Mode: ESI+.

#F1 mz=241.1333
strong (>30%): 185.0709 [C11H9N2O+] 241.1333 [precursor]
medium (5-30%): 145.0522 157.0761 [C10H9N2+]
weak (<5%): 86.0964 158.0602 200.1064 203.0530 213.1386 214.1224
Call: The ion is C15H17N2O+. Confidence 0.99. Observed at 608 s.

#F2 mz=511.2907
strong (>30%): 72.0810 [C4H10N+] 148.0757 [C9H10NO+] 228.1383 [C15H18NO+] 313.1539 [C18H21N2O3+] 327.2061 [C20H27N2O2+] 412.2232 [C23H30N3O4+]
medium (5-30%): 129.1022 [C6H13N2O+] 199.1117 [C14H15O+] 299.2111 [C19H27N2O+] 483.2964 [C27H39N4O4+]
Call: Likely formula C28H38N4O5 ([M+H]+, ion C28H39N4O5+). Confidence 0.96. Observed at 606 s.

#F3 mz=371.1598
strong (>30%): 224.1071 [C15H14NO+] 241.1334 [C15H17N2O+] 256.1330 [C16H18NO2+] 284.1276 [C17H18NO3+] 311.1381 [C18H19N2O3+]
medium (5-30%): 158.0600 [C10H8NO+] 198.1276 [C14H16N+] 200.0706 [C12H10NO2+] 200.1069 [C13H14NO+] 283.1436 [C17H19N2O2+]
Call: Tentative composition C20H23N2O5+. Confidence 0.88. Observed at 606 s.

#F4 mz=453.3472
strong (>30%): 175.1230 [C11H15N2+]
medium (5-30%): 81.0700 [C6H9+] 95.0855 [C7H11+] 109.1012 [C8H13+] 279.2313 [C18H31O2+]
weak (<5%): 79.0544 93.0699 123.1168 137.1324 173.1327
Call: Tentative composition C29H45N2O2+. Confidence 0.82. Observed at 613 s.

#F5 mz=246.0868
strong (>30%): 132.0808 [C9H10N+] 158.0602 [C10H8NO+] 160.0758 [C10H10NO+] 246.0876 [precursor]
medium (5-30%): 115.0542 [C9H7+] 130.0652 [C9H8N+] 134.0600 [C8H8NO+] 148.0757 [C9H10NO+] 173.0711 [C10H9N2O+] 184.0633 [C11H8N2O+•]
Call: The ion is C12H12N3O3+. Confidence 0.98. Observed at 608 s.

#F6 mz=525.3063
strong (>30%): 72.0810 [C4H10N+] 148.0756 [C9H10NO+] 228.1383 [C15H18NO+] 299.1746 [C18H23N2O2+] 327.1697 [C19H23N2O3+]
medium (5-30%): 106.0651 [C7H8N+] 160.0427 299.2110 [C19H27N2O+] 327.2068 [C20H27N2O2+] 426.2347
Call: The ion is C29H41N4O5+. This ion alone may not settle the call. Confidence 0.91. Observed at 619 s.

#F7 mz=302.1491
strong (>30%): 158.0601 [C10H8NO+] 185.0709 [C11H9N2O+] 214.1226 [C14H16NO+] 246.0882 [C12H12N3O3+] 284.1390 [C16H18N3O2+]
medium (5-30%): 130.0651 [C9H8N+] 160.0757 [C10H10NO+] 172.0757 [C11H10NO+] 198.1276 [C14H16N+] 302.1492 [precursor]
Call: Likely formula C16H19N3O3 ([M+H]+, ion C16H20N3O3+). Confidence 0.94. Observed at 606 s.

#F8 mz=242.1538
strong (>30%): 158.0601 [C10H8NO+] 214.1227 [C14H16NO+]
medium (5-30%): 130.0651 [C9H8N+] 186.0910 [C12H12NO+] 242.1552 [precursor]
weak (<5%): 71.0858 158.0955 172.0757 186.0744 200.1070
Call: The ion is C16H20NO+. Confidence 0.99. Observed at 609 s.

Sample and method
Source: Ampelomyces
Acquired on: Q Exactive
Preparation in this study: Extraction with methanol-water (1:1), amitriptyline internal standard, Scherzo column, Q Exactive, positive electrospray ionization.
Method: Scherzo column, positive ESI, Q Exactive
Material: fungal Mycelia
Extract: methanol-water (1:1)
Data set: Tomato Endophyte Positive Mode
Repository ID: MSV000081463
